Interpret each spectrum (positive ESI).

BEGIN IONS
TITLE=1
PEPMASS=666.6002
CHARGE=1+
293.283 21
311.293 88 C20H39O2+
337.273 33
339.288 152 C21H39O3+
341.304 141 C21H41O3+
365.306 155 C23H41O3+
367.324 158
369.338 72 C23H45O3+
631.564 999 C41H75O4+
648.615 51
649.576 89 C41H77O5+
END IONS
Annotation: C41H80NO5+; most likely C41H76O5 as [M+NH4]+. No structure assigned. (p = 0.98). RT 8.5 min.

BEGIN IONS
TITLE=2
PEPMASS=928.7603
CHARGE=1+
184.072 297 C9H12O4+•
293.210 177 C18H29O3+
538.398 42
575.504 96 C37H67O4+
601.518 572 C39H69O4+
629.476 999 C39H65O6+
630.389 67
631.492 830 C39H67O6+
817.510 45
831.525 44
837.677 61
868.615 67
869.617 87
893.720 149 C57H97O7+
911.734 275 C57H99O8+
END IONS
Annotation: C57H102NO8+; most likely C57H98O8 as [M+NH4]+. No structure assigned. (p = 0.91). RT 8.7 min.

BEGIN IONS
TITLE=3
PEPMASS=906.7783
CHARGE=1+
184.073 225 C9H12O4+•
185.076 83
277.216 91 C18H29O2+
491.371 226 C30H51O5+
493.391 110 C30H53O5+
507.397 93
517.427 73 C33H57O4+
577.518 818 C37H69O4+
589.480 595 C37H65O5+
615.499 765
633.506 111 C39H69O6+
747.607 544
821.711 142 C50H95NO7+•
837.692 159
847.608 71
853.722 123 C55H97O6+
871.740 999 C55H99O7+
889.737 114
END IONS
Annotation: Best ion formula, uncertain: C55H104NO8+. RT 8.8 min.

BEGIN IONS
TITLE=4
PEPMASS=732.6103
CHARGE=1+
133.086 23
184.072 133 C9H12O4+•
287.239 28 C20H31O+
411.344 120 C25H47O4+
433.325 24
439.387 28
489.392 29 C31H53O4+
491.408 153 C31H55O4+
515.419 28
519.432 50 C32H57NO4+•
521.451 24
545.453 91 C35H61O4+
547.339 103
547.457 40 C34H61NO4+•
571.464 39 C36H61NO4+•
713.581 53
715.576 66
732.607 999 C45H82NO6+ precursor
END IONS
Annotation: Formula only (level 4): ion C45H82NO6+; adduct uncertain. RT 8.8 min.

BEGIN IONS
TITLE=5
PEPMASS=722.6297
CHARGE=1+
59.064 45
423.350 78
425.362 118 C26H49O4+
439.374 100
449.356 72
463.377 54 C29H51O4+
477.403 51
505.423 149 C32H57O4+
521.447 46 C32H59NO4+•
522.521 58 C34H68NO2+
533.447 47 C33H59NO4+•
561.494 58
581.543 40
607.566 72 C39H75O4+
704.703 73
705.537 38
705.607 42 C44H81O6+
722.628 999 C44H84NO6+ precursor
END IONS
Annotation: Ion formula C44H84NO6+; adduct and structure open. (p = 0.92). RT 9.1 min.

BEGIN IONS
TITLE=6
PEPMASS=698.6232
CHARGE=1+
340.292 17
369.353 19 C27H45+
370.355 16
398.370 14
399.372 13
411.346 85 C25H47O4+
425.362 163 C26H49O4+
439.378 166 C27H51O4+
453.391 56 C28H53O4+
467.408 26 C29H55O4+
481.425 364 C30H57O4+
495.440 84 C31H59O4+
509.456 100 C32H61O4+
523.471 23 C33H63O4+
537.489 64 C34H65O4+
638.155 14
663.619 68
698.625 999 C42H84NO6+ precursor
END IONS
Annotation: C42H84NO6+; most likely C42H80O6 as [M+NH4]+. No structure assigned. (p = 0.97). RT 9.3 min.

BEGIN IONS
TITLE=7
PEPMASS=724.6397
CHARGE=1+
88.113 12 C5H14N+
425.362 163 C26H49O4+
439.378 128 C27H51O4+
451.378 58 C28H51O4+
453.392 10
465.393 54 C29H53O4+
467.408 56 C29H55O4+
479.409 55 C30H55O4+
493.427 16 C31H57O4+
495.439 11 C31H59O4+
507.439 275 C32H59O4+
521.456 84 C33H61O4+
535.472 29 C34H63O4+
549.482 18
563.503 73 C36H67O4+
577.517 15 C37H69O4+
707.616 13 C44H83O6+
724.642 999 C44H86NO6+ precursor
END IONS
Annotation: [M+NH4]+ of TG 41:1, C44H82O6 (rule-based lipid annotation). RT 9.3 min.

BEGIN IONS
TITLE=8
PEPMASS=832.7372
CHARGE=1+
88.113 148
184.073 40 C9H12O4+•
185.076 5
521.453 71 C33H61O4+
523.468 6
533.416 7
549.487 9 C35H65O4+
573.485 10 C37H65O4+
575.500 11 C37H67O4+
577.519 5
601.519 14 C39H69O4+
603.530 9
649.510 18
745.598 5
773.500 26
815.667 17
815.699 6
832.726 999
END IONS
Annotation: Ion formula C52H98NO6+; adduct and structure open. Likely class: Glycerolipids. (p = 0.94). RT 9.4 min.

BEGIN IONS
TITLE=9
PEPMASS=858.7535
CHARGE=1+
59.063 34
88.113 727
184.072 144 C9H12O4+•
537.452 69 C33H61O5+
543.443 52 C35H59O4+
547.468 999 C35H63O4+
571.463 51
575.500 54 C37H67O4+
599.501 271 C39H67O4+
601.520 124 C39H69O4+
602.519 37
613.484 44
763.504 209
775.541 128
782.733 36
793.550 135
823.592 62
841.684 221
END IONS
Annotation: Ion formula C54H100NO6+; adduct and structure open. (p = 0.99). RT 9.4 min.

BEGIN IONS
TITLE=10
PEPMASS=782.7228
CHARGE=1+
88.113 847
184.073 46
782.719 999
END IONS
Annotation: Ion formula C48H96NO6+; adduct and structure open. (p = 0.96). RT 9.4 min.

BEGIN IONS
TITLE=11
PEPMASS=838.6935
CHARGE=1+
493.424 186 C31H57O4+
517.424 114 C33H57O4+
523.468 19
539.409 35 C35H55O4+
541.424 18 C35H57O4+
543.441 23 C35H59O4+
565.481 28 C35H65O5+
579.521 15
593.514 18 C37H69O5+
599.502 16 C39H67O4+
601.520 14 C39H69O4+
621.490 23 C41H65O4+
623.502 29 C41H67O4+
649.518 37 C43H69O4+
761.502 18
779.608 17
821.665 61 C53H89O6+
838.689 999 C53H92NO6+ precursor
END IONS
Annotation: triacylglycerol; TG 50:7; C53H88O6; [M+NH4]+. RT 9.4 min.

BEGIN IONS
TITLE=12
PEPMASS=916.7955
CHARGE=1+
279.232 12
571.472 16
595.471 62
597.483 18
601.517 42 C39H69O4+
603.534 245 C39H71O4+
615.497 56 C39H67O5+
617.514 579 C39H69O5+
619.525 82 C39H71O5+
621.487 35
643.535 12
773.629 19
881.751 13
899.766 259 C57H103O7+
916.784 999
END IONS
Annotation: C57H106NO7+; most likely C57H102O7 as [M+NH4]+. No structure assigned. Likely class: Glycerolipids. (p = 0.99). RT 9.6 min.

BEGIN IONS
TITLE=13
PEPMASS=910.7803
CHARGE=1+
88.114 249
184.070 27
269.224 22
313.271 79
575.503 141 C37H67O4+
577.520 29
589.475 111
599.500 999 C39H67O4+
601.519 81 C39H69O4+
603.532 23
607.325 28
611.449 25
623.498 23
625.518 58 C41H69O4+
863.585 28
875.705 75
892.778 25
893.715 437
END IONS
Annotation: Formula only (level 4): ion C58H104NO6+; adduct uncertain. RT 9.6 min.

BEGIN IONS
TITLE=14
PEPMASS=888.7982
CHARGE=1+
88.113 181
575.502 26
577.518 999 C37H69O4+
589.482 21
615.497 40
871.737 181
END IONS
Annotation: C56H106NO6+; most likely C56H102O6 as [M+NH4]+. No structure assigned. (p = 0.91). RT 9.9 min.

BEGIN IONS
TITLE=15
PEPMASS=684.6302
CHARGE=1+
143.018 40
161.131 25
299.259 21
367.337 26
369.350 999 C27H45+
413.309 32
414.310 52
667.598 110 C45H79O3+
END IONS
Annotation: [M+NH4]+ of CE 18:1;O, C45H78O3. (p = 0.90). RT 9.9 min.

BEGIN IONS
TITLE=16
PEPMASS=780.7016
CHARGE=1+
467.410 38 C29H55O4+
479.404 23
481.424 125 C30H57O4+
493.423 35 C31H57O4+
495.440 90 C31H59O4+
507.440 187 C32H59O4+
509.451 32
521.455 98 C33H61O4+
523.472 225 C33H63O4+
535.472 104 C34H63O4+
537.486 24 C34H65O4+
563.502 168 C36H67O4+
577.517 24 C37H69O4+
591.532 35 C38H71O4+
597.481 24
721.491 21
745.624 57
780.705 999 C48H94NO6+ precursor
END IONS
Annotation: C48H94NO6+; most likely C48H90O6 as [M+NH4]+. No structure assigned. Likely class: Glycerolipids. (p = 0.97). RT 9.9 min.

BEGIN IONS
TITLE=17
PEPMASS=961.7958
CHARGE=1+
59.064 32
599.487 13 C38H65NO4+•
599.518 13
601.525 11
602.525 8
773.657 11 C51H85N2O3+
799.670 13
860.715 8 C56H94NO5+
874.706 13 C57H94O6+•
876.708 60 C56H94NO6+
901.665 17
901.715 117 C58H95NO6+•
903.738 51 C59H99O6+
926.786 10
926.814 16
944.785 15
944.832 9
961.788 999 C61H105N2O6+ precursor
END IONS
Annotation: Ion formula C61H105N2O6+; adduct and structure open. This ion alone may not settle the call. (p = 0.97). RT 10.0 min.

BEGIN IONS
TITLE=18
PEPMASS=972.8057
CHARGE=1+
143.118 7
269.227 6 C20H29+
337.273 6 C21H37O3+
339.292 9
623.506 21 C41H67O4+
625.513 31
627.534 100 C41H71O4+
647.508 13 C43H67O4+
649.519 17 C43H69O4+
651.534 112 C43H71O4+
653.551 6 C43H73O4+
673.517 30 C45H69O4+
675.532 26 C45H71O4+
847.543 15
907.630 7
937.688 7
955.772 62 C63H103O6+
972.799 999 C63H106NO6+ precursor
END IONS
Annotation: [M+NH4]+ of TG 60:10, C63H102O6 (rule-based lipid annotation). Sum composition; the individual chains are not resolved. RT 10.1 min.

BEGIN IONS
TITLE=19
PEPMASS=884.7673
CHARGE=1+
563.496 20
579.827 17
580.828 68
581.836 40
585.484 69 C38H65O4+
587.503 166 C38H67O4+
589.519 150 C38H69O4+
597.486 73 C39H65O4+
599.500 59 C39H67O4+
601.518 40 C39H69O4+
603.525 18 C38H69NO4+•
611.497 19
612.882 41
613.888 17
849.728 18 C56H97O5+
866.830 65
867.742 133 C56H99O6+
884.766 999 C56H102NO6+ precursor
END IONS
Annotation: Lipid: TG 53:5 (C56H98O6, [M+NH4]+). RT 10.1 min.

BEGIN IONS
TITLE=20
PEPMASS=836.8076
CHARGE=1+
184.073 56
185.075 31
537.523 525 C35H69O3+
549.484 88
551.499 86
563.540 999 C37H71O3+
565.560 67
577.514 131
591.577 23
651.536 30
651.560 29
653.591 33
777.586 64
819.783 156 C53H103O5+
836.806 702 C53H106NO5+ precursor
END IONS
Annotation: Best ion formula, uncertain: C53H106NO5+. RT 10.9 min.

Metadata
Species: Homo sapiens
This injection: method: positive mode; clinical group: Sudden Infant Death Syndrome; material: postmortem serum
Study: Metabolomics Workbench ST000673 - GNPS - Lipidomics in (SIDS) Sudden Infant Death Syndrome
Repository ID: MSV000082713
